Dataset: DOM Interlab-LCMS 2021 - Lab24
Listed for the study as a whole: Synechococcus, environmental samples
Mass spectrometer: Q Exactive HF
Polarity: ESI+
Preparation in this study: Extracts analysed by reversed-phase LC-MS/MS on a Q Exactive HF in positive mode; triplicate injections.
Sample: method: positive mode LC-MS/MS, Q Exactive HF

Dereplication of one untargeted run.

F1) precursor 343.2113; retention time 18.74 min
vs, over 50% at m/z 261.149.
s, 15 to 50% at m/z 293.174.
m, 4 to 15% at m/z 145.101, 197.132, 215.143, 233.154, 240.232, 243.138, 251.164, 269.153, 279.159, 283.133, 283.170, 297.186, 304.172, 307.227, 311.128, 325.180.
C18H31O6+; most likely C18H30O6 as [M+H]+. No structure assigned. (p = 0.94).
Fragment ions: 145.101 C11H13+; 197.132 C15H17+; 215.143 C15H19O+; 233.154 C15H21O2+; 243.138 C16H19O2+; 251.164 C15H23O3+ loss of C3H8O3; 261.149 C16H21O3+ loss of C2H10O3; 279.159 C16H23O4+ loss of C2H8O2; 293.174 C17H25O4+ loss of CH6O2

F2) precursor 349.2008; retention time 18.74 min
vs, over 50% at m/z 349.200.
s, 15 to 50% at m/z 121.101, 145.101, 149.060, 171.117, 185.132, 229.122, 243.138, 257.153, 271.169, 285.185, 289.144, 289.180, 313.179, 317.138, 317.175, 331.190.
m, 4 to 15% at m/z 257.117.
The ion is C20H29O5+. (p = 1.00).
Fragment ions: 121.101 C9H13+; 145.101 C11H13+; 149.060 C9H9O2+; 171.117 C13H15+; 185.132 C14H17+; 229.122 C15H17O2+; 243.138 C16H19O2+; 257.153 C17H21O2+ loss of C3H8O3; 271.169 C18H23O2+ loss of C2H6O3; 285.185 C19H25O2+ loss of CH2O2 + H2O; 289.144 C17H21O4+ loss of C3H8O; 289.180 C18H25O3+ loss of C2H4O2; 313.179 C20H25O3+ loss of 2 H2O; 317.175 C19H25O4+ loss of CH4O; 331.190 C20H27O4+ loss of H2O; 349.200 precursor

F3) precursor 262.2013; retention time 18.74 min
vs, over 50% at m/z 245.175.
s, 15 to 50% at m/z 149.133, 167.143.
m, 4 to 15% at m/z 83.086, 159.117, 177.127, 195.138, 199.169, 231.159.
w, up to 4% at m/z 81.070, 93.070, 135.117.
C13H28NO4+; most likely C13H24O4 as [M+NH4]+. No structure assigned. (p = 0.95).
Possible structures for C13H24O4 [M+NH4]+ (probability): 12-methoxy-12-oxododecanoic acid, COC(=O)CCCCCCCCCCC(=O)O (0.27); Brassylic acid, O=C(O)CCCCCCCCCCCC(=O)O (0.11); something else (0.62)
Fragment ions: 83.086 C6H11+; 149.133 C11H17+; 159.117 C12H15+; 167.143 C11H19O+ loss of C2H9NO3; 177.127 C12H17O+ loss of CH11NO3; 195.138 C12H19O2+ loss of CH9NO2; 199.169 C12H23O2+ loss of CH5NO2; 231.159 C12H23O4+ loss of CH5N; 245.175 C13H25O4+ loss of NH3

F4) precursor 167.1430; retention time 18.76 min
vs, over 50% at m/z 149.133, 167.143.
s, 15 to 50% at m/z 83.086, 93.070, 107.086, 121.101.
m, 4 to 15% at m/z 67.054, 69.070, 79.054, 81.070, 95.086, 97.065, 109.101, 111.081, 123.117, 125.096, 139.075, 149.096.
The ion is C11H19O+. (p = 1.00) Co-elutes with F3, which gives this ion as a fragment: possibly formed in the source.
Fragment ions: 67.054 C5H7+; 69.070 C5H9+ loss of C6H10O; 79.054 C6H7+ loss of C5H12O; 81.070 C6H9+ loss of C5H10O; 83.086 C6H11+ loss of C5H8O; 93.070 C7H9+ loss of C4H10O; 95.086 C7H11+ loss of C4H8O; 97.065 C6H9O+ loss of C5H10; 107.086 C8H11+ loss of C3H8O; 109.101 C8H13+ loss of C3H6O; 111.081 C7H11O+ loss of C4H8; 121.101 C9H13+ loss of C2H6O; 123.117 C9H15+ loss of C2H4O; 125.096 C8H13O+ loss of C3H6; 149.133 C11H17+ loss of H2O; 167.143 precursor

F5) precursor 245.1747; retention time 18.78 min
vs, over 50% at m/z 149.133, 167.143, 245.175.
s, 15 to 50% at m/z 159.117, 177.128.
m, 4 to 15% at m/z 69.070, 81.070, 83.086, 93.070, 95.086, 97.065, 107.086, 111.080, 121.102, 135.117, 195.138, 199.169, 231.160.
The ion is C13H25O4+. (p = 1.00).
Fragment ions: 69.070 C5H9+; 81.070 C6H9+; 83.086 C6H11+; 93.070 C7H9+; 95.086 C7H11+; 97.065 C6H9O+; 107.086 C8H11+; 111.080 C7H11O+; 121.102 C9H13+; 135.117 C10H15+; 149.133 C11H17+ loss of C2H8O4; 159.117 C12H15+ loss of CH10O4; 167.143 C11H19O+ loss of C2H6O3; 177.128 C12H17O+ loss of CH8O3; 195.138 C12H19O2+ loss of CH6O2; 199.169 C12H23O2+ loss of CH2O2; 231.160 C12H23O4+ loss of CH2; 245.175 precursor

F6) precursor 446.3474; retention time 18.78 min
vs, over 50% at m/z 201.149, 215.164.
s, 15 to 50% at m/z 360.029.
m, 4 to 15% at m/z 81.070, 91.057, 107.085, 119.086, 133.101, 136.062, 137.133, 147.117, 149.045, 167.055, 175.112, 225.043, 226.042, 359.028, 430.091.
C24H48NO6+; most likely C12H22O3 as [2M+NH4]+. No structure assigned. This ion alone may not settle the call. (p = 0.92).
Fragment ions: 81.070 C6H9+; 107.085 C8H11+; 119.086 C9H11+; 133.101 C10H13+; 137.133 C10H17+; 147.117 C11H15+; 149.045 C5H9O5+; 167.055 C5H11O6+; 175.112 C12H15O+; 201.149 C11H21O3+; 215.164 C12H23O3+

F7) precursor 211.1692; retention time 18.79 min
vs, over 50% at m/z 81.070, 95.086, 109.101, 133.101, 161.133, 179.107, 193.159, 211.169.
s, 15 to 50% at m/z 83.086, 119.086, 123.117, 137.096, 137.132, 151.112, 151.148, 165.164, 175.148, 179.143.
The ion is C13H23O2+. (p = 1.00).
Fragment ions: 81.070 C6H9+; 83.086 C6H11+; 95.086 C7H11+; 109.101 C8H13+; 123.117 C9H15+ loss of C4H8O2; 133.101 C10H13+ loss of C3H10O2; 137.096 C9H13O+ loss of C4H10O; 137.132 C10H17+ loss of C3H6O2; 151.112 C10H15O+ loss of C3H8O; 151.148 C11H19+ loss of C2H4O2; 161.133 C12H17+ loss of CH6O2; 165.164 C12H21+ loss of CH2O2; 175.148 C13H19+ loss of 2 H2O; 179.143 C12H19O+ loss of CH4O; 193.159 C13H21O+ loss of H2O; 211.169 precursor

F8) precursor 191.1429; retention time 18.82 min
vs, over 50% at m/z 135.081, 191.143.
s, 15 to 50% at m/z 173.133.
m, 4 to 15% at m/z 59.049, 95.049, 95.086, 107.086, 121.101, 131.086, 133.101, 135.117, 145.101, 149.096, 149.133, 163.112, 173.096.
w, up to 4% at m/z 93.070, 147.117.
The ion is C13H19O+. (p = 1.00).
Fragment ions: 59.049 C3H7O+; 95.049 C6H7O+ loss of C7H12; 95.086 C7H11+ loss of C6H8O; 107.086 C8H11+ loss of C5H8O; 121.101 C9H13+ loss of C4H6O; 131.086 C10H11+ loss of C3H8O; 133.101 C10H13+ loss of C3H6O; 135.081 C9H11O+ loss of C4H8; 135.117 C10H15+ loss of C3H4O; 145.101 C11H13+ loss of C2H6O; 147.117 C11H15+ loss of C2H4O; 149.096 C10H13O+ loss of C3H6; 149.133 C11H17+ loss of C2H2O; 163.112 C11H15O+ loss of C2H4; 173.133 C13H17+ loss of H2O; 191.143 precursor

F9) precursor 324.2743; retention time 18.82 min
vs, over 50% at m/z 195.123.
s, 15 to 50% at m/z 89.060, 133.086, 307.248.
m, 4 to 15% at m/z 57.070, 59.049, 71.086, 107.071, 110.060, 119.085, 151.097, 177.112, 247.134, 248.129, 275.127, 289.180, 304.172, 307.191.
C16H38NO5+; most likely C16H34O5 as [M+NH4]+. No structure assigned. Class: Organooxygen compounds. (p = 0.98).
Possible structures for C16H34O5 [M+NH4]+ (probability): CCCCCCCCOCCOCCOCCOCCO (0.39); something else (0.61)
Fragment ions: 57.070 C4H9+; 59.049 C3H7O+; 71.086 C5H11+; 89.060 C4H9O2+; 107.071 C4H11O3+; 119.085 C9H11+; 133.086 C6H13O3+; 151.097 C6H15O4+; 177.112 C8H17O4+; 195.123 C8H19O5+; 307.248 C16H35O5+ loss of NH3

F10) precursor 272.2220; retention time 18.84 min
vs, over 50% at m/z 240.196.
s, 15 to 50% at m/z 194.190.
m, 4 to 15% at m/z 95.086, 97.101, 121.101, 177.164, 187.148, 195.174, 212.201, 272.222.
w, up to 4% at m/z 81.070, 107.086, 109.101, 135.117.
The ion is C15H30NO3+. (p = 1.00).
Fragment ions: 95.086 C7H11+; 97.101 C7H13+; 121.101 C9H13+; 177.164 C13H21+ loss of C2H9NO3; 187.148 C14H19+ loss of CH11NO3; 194.190 C13H24N+ loss of C2H6O3; 195.174 C13H23O+ loss of C2H7NO2; 212.201 C13H26NO+ loss of C2H4O2; 240.196 C14H26NO2+ loss of CH4O; 272.222 precursor

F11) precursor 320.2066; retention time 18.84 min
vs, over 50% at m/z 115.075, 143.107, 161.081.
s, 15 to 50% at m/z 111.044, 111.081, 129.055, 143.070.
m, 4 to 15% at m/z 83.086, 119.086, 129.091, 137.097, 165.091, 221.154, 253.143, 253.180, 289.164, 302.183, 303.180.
The ion is C15H30NO6+. (p = 1.00).
Fragment ions: 83.086 C6H11+; 111.044 C6H7O2+; 111.081 C7H11O+; 115.075 C6H11O2+; 119.086 C9H11+; 129.055 C6H9O3+; 129.091 C7H13O2+; 137.097 C9H13O+; 143.070 C7H11O3+; 143.107 C8H15O2+; 161.081 C7H13O4+; 165.091 C10H13O2+; 221.154 C14H21O2+ loss of CH9NO4; 253.143 C14H21O4+ loss of CH9NO2; 289.164 C14H25O6+ loss of CH5N; 303.180 C15H27O6+ loss of NH3

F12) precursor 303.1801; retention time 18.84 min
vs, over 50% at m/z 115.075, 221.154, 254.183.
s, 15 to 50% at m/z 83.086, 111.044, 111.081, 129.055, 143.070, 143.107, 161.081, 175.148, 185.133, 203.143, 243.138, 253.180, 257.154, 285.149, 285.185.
The ion is C15H27O6+. (p = 0.99).
Fragment ions: 83.086 C6H11+; 111.044 C6H7O2+; 111.081 C7H11O+; 115.075 C6H11O2+; 129.055 C6H9O3+; 143.070 C7H11O3+; 143.107 C8H15O2+; 161.081 C7H13O4+; 175.148 C13H19+; 185.133 C14H17+; 203.143 C14H19O+; 221.154 C14H21O2+ loss of CH6O4

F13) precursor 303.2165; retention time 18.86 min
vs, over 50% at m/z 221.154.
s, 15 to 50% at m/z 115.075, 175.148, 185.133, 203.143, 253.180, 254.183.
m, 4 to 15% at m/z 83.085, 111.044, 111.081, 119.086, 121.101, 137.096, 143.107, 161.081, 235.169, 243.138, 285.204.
C16H31O5+; most likely C16H30O5 as [M+H]+. No structure assigned. (p = 0.95).
Fragment ions: 83.085 C6H11+; 111.044 C6H7O2+; 111.081 C7H11O+; 115.075 C6H11O2+; 119.086 C9H11+; 121.101 C9H13+; 137.096 C9H13O+; 143.107 C8H15O2+; 161.081 C7H13O4+; 175.148 C13H19+; 185.133 C14H17+; 203.143 C14H19O+; 221.154 C14H21O2+ loss of C2H10O3; 235.169 C15H23O2+ loss of CH8O3; 253.180 C15H25O3+ loss of CH6O2

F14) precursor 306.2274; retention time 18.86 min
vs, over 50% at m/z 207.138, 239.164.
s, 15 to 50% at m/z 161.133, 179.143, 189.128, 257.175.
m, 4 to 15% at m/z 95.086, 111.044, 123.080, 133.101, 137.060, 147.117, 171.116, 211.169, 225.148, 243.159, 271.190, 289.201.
C15H32NO5+; most likely C15H28O5 as [M+NH4]+. No structure assigned. (p = 0.99).
Fragment ions: 95.086 C7H11+; 111.044 C6H7O2+; 123.080 C8H11O+; 133.101 C10H13+; 137.060 C8H9O2+; 147.117 C11H15+; 161.133 C12H17+; 179.143 C12H19O+; 189.128 C13H17O+; 207.138 C13H19O2+ loss of C2H13NO3; 211.169 C13H23O2+ loss of C2H9NO3; 225.148 C13H21O3+ loss of C2H11NO2; 239.164 C14H23O3+ loss of CH9NO2; 243.159 C13H23O4+ loss of C2H9NO; 257.175 C14H25O4+ loss of CH7NO; 271.190 C15H27O4+ loss of H2O + NH3; 289.201 C15H29O5+ loss of NH3

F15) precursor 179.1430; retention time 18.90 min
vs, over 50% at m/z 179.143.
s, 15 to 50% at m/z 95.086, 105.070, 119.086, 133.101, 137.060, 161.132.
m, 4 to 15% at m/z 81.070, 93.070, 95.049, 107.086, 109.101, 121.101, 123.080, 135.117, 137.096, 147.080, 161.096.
The ion is C12H19O+. (p = 1.00).
Fragment ions: 81.070 C6H9+ loss of C6H10O; 93.070 C7H9+ loss of C5H10O; 95.049 C6H7O+ loss of C6H12; 95.086 C7H11+ loss of C5H8O; 105.070 C8H9+ loss of C4H10O; 107.086 C8H11+ loss of C4H8O; 109.101 C8H13+ loss of C4H6O; 119.086 C9H11+ loss of C3H8O; 121.101 C9H13+ loss of C3H6O; 123.080 C8H11O+ loss of C4H8; 133.101 C10H13+ loss of C2H6O; 135.117 C10H15+ loss of C2H4O; 137.096 C9H13O+ loss of C3H6; 161.132 C12H17+ loss of H2O; 179.143 precursor

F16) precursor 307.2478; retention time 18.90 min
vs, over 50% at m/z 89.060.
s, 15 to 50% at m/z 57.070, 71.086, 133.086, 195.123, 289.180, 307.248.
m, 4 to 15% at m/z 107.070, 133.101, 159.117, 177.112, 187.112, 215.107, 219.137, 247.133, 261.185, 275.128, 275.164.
C16H35O5+; most likely C16H34O5 as [M+H]+. No structure assigned. (p = 0.99).
Possible structures for C16H34O5 [M+H]+ (probability): CCCCCCCCOCCOCCOCCOCCO (0.18); something else (0.82)
Fragment ions: 57.070 C4H9+; 71.086 C5H11+; 89.060 C4H9O2+; 107.070 C4H11O3+; 133.086 C6H13O3+; 133.101 C10H13+; 159.117 C12H15+; 177.112 C8H17O4+; 195.123 C8H19O5+; 307.248 precursor

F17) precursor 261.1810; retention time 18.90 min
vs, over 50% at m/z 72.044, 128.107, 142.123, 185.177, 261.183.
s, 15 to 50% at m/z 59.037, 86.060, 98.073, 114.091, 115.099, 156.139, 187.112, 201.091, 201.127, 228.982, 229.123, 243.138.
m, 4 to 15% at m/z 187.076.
C12H25N2O4+; most likely C12H24N2O4 as [M+H]+. No structure assigned. (p = 0.96).
Fragment ions: 72.044 C3H6NO+; 86.060 C4H8NO+; 114.091 C6H12NO+; 128.107 C7H14NO+; 142.123 C8H16NO+; 156.139 C9H18NO+; 261.183 precursor

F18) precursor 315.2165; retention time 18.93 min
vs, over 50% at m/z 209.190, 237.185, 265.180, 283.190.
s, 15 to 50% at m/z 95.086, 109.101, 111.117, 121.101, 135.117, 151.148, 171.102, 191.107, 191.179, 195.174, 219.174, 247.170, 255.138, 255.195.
C17H31O5+; most likely C17H30O5 as [M+H]+. No structure assigned. (p = 0.95).
Fragment ions: 95.086 C7H11+; 109.101 C8H13+; 111.117 C8H15+; 121.101 C9H13+; 135.117 C10H15+; 151.148 C11H19+; 171.102 C9H15O3+; 191.179 C14H23+; 195.174 C13H23O+; 209.190 C14H25O+; 219.174 C15H23O+ loss of C2H8O4; 237.185 C15H25O2+ loss of C2H6O3; 247.170 C16H23O2+ loss of CH8O3; 255.195 C15H27O3+ loss of C2H4O2; 265.180 C16H25O3+ loss of CH6O2; 283.190 C16H27O4+ loss of CH4O

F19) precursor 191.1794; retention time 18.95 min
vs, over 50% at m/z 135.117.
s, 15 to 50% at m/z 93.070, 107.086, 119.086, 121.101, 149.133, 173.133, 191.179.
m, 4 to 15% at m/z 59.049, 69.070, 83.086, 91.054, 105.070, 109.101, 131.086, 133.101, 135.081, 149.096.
The ion is C14H23+. (p = 1.00).
Fragment ions: 69.070 C5H9+; 83.086 C6H11+; 91.054 C7H7+; 93.070 C7H9+ loss of C7H14; 105.070 C8H9+ loss of C6H14; 107.086 C8H11+ loss of C6H12; 109.101 C8H13+ loss of C6H10; 119.086 C9H11+ loss of C5H12; 121.101 C9H13+ loss of C5H10; 133.101 C10H13+ loss of C4H10; 135.117 C10H15+ loss of C4H8; 149.133 C11H17+ loss of C3H6; 191.179 precursor

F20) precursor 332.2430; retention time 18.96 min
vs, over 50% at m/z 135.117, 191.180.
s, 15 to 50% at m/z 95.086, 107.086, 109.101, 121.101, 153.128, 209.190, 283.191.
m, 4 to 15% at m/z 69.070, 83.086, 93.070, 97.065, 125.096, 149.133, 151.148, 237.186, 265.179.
The ion is C17H34NO5+. (p = 1.00).
Fragment ions: 69.070 C5H9+; 83.086 C6H11+; 93.070 C7H9+; 95.086 C7H11+; 97.065 C6H9O+; 107.086 C8H11+; 109.101 C8H13+; 121.101 C9H13+; 125.096 C8H13O+; 135.117 C10H15+; 149.133 C11H17+; 151.148 C11H19+; 153.128 C10H17O+; 191.180 C14H23+; 209.190 C14H25O+; 237.186 C15H25O2+ loss of C2H9NO3; 265.179 C16H25O3+ loss of CH9NO2; 283.191 C16H27O4+ loss of CH7NO

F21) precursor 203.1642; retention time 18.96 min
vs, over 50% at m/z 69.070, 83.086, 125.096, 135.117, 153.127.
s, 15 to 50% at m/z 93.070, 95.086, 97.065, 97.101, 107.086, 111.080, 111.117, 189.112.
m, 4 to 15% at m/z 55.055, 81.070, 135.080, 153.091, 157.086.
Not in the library, but it fragments like 10-Hydroxydecanoic acid (O=C(O)CCCCCCCCCO) offset by +14.0157 = +CH2. So [M+H]+ of C11H22O3. The link is tentative.
Fragment ions: 55.055 C4H7+; 69.070 C5H9+; 81.070 C6H9+; 83.086 C6H11+; 93.070 C7H9+; 95.086 C7H11+; 97.065 C6H9O+; 97.101 C7H13+; 107.086 C8H11+ loss of C3H12O3; 111.080 C7H11O+ loss of C4H12O2; 111.117 C8H15+ loss of C3H8O3; 125.096 C8H13O+ loss of C3H10O2; 135.117 C10H15+ loss of CH8O3; 153.127 C10H17O+ loss of CH6O2

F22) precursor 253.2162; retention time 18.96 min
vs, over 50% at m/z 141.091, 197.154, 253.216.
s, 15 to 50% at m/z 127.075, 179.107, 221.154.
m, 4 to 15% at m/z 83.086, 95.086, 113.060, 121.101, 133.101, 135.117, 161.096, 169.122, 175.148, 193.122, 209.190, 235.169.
The ion is C16H29O2+. (p = 0.91).
Fragment ions: 83.086 C6H11+; 95.086 C7H11+; 113.060 C6H9O2+; 121.101 C9H13+; 127.075 C7H11O2+; 133.101 C10H13+; 135.117 C10H15+; 141.091 C8H13O2+; 169.122 C10H17O2+ loss of C6H12; 175.148 C13H19+ loss of C3H10O2; 197.154 C12H21O2+ loss of C4H8; 209.190 C14H25O+ loss of C2H4O; 253.216 precursor

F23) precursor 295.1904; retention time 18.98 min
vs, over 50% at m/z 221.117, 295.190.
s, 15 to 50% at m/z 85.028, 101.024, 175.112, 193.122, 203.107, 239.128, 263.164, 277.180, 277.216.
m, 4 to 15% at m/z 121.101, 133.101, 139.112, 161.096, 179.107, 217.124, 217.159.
C17H27O4+; most likely C17H26O4 as [M+H]+. No structure assigned. (p = 0.83).
Fragment ions: 85.028 C4H5O2+; 101.024 C4H5O3+; 121.101 C9H13+; 133.101 C10H13+; 139.112 C9H15O+; 161.096 C11H13O+; 175.112 C12H15O+; 179.107 C11H15O2+; 193.122 C12H17O2+; 217.159 C15H21O+ loss of C2H6O3; 221.117 C13H17O3+ loss of C4H10O; 239.128 C13H19O4+ loss of C4H8; 263.164 C16H23O3+ loss of CH4O; 277.180 C17H25O3+ loss of H2O; 295.190 precursor

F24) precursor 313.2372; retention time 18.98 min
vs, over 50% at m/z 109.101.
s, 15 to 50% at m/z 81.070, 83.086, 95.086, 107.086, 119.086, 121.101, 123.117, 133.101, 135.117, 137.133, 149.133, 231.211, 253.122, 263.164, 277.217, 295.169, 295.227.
The ion is C18H33O4+. (p = 1.00).
Fragment ions: 81.070 C6H9+; 83.086 C6H11+; 95.086 C7H11+; 107.086 C8H11+; 109.101 C8H13+; 119.086 C9H11+; 121.101 C9H13+; 123.117 C9H15+; 133.101 C10H13+; 135.117 C10H15+; 137.133 C10H17+; 149.133 C11H17+; 231.211 C17H27+ loss of CH6O4; 277.217 C18H29O2+ loss of 2 H2O; 295.227 C18H31O3+ loss of H2O

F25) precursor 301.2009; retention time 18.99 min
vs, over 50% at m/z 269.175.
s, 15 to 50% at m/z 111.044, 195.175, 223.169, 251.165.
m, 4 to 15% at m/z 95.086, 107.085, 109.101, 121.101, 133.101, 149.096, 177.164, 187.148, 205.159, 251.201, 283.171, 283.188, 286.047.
The ion is C16H29O5+. (p = 0.97).
Fragment ions: 95.086 C7H11+; 107.085 C8H11+; 109.101 C8H13+; 111.044 C6H7O2+; 121.101 C9H13+; 133.101 C10H13+; 149.096 C10H13O+; 177.164 C13H21+; 187.148 C14H19+; 195.175 C13H23O+; 205.159 C14H21O+ loss of C2H8O4; 223.169 C14H23O2+ loss of C2H6O3; 251.165 C15H23O3+ loss of CH6O2; 269.175 C15H25O4+ loss of CH4O

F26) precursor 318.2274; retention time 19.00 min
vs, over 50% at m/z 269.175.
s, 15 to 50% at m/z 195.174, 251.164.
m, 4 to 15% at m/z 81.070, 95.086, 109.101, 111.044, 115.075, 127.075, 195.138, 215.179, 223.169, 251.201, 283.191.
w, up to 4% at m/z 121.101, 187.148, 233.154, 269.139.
C16H32NO5+; most likely C16H28O5 as [M+NH4]+. No structure assigned. (p = 0.96).
Fragment ions: 81.070 C6H9+; 95.086 C7H11+; 109.101 C8H13+; 111.044 C6H7O2+; 115.075 C6H11O2+; 127.075 C7H11O2+; 195.174 C13H23O+; 223.169 C14H23O2+ loss of C2H9NO3; 251.164 C15H23O3+ loss of CH9NO2; 269.175 C15H25O4+ loss of CH7NO; 283.191 C16H27O4+ loss of H2O + NH3

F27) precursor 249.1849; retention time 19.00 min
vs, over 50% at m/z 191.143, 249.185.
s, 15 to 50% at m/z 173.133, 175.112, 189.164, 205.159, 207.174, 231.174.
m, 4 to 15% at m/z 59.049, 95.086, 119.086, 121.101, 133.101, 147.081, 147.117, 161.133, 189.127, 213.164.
The ion is C16H25O2+. (p = 1.00).
Fragment ions: 59.049 C3H7O+; 95.086 C7H11+; 119.086 C9H11+; 121.101 C9H13+; 133.101 C10H13+; 147.081 C10H11O+; 147.117 C11H15+; 161.133 C12H17+ loss of C4H8O2; 173.133 C13H17+ loss of C3H8O2; 175.112 C12H15O+ loss of C4H10O; 189.127 C13H17O+ loss of C3H8O; 189.164 C14H21+ loss of C2H4O2; 191.143 C13H19O+ loss of C3H6O; 205.159 C14H21O+ loss of C2H4O; 207.174 C14H23O+ loss of C2H2O; 213.164 C16H21+ loss of 2 H2O; 231.174 C16H23O+ loss of H2O; 249.185 precursor

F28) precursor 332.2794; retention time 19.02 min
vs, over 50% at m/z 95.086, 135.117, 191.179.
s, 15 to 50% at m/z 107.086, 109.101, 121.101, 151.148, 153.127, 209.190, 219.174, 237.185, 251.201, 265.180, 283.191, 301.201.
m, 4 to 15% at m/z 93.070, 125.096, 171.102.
C18H38NO4+; most likely C18H34O4 as [M+NH4]+. No structure assigned. (p = 0.90).
Fragment ions: 93.070 C7H9+; 95.086 C7H11+; 107.086 C8H11+; 109.101 C8H13+; 121.101 C9H13+; 125.096 C8H13O+; 135.117 C10H15+; 151.148 C11H19+; 153.127 C10H17O+; 171.102 C9H15O3+; 219.174 C15H23O+; 237.185 C15H25O2+ loss of C3H13NO2; 251.201 C16H27O2+ loss of C2H11NO2

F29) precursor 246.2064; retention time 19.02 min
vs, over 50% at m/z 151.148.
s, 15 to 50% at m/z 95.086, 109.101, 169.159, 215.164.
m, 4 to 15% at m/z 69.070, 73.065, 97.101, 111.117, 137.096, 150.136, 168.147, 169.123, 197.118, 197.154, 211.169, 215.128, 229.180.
The ion is C13H28NO3+. (p = 1.00).
Fragment ions: 69.070 C5H9+; 73.065 C4H9O+; 95.086 C7H11+; 97.101 C7H13+; 109.101 C8H13+; 111.117 C8H15+; 151.148 C11H19+ loss of C2H9NO3; 169.123 C10H17O2+ loss of C3H11NO; 169.159 C11H21O+ loss of C2H7NO2; 197.154 C12H21O2+ loss of CH7NO; 211.169 C13H23O2+ loss of H2O + NH3; 215.164 C12H23O3+ loss of CH5N; 229.180 C13H25O3+ loss of NH3
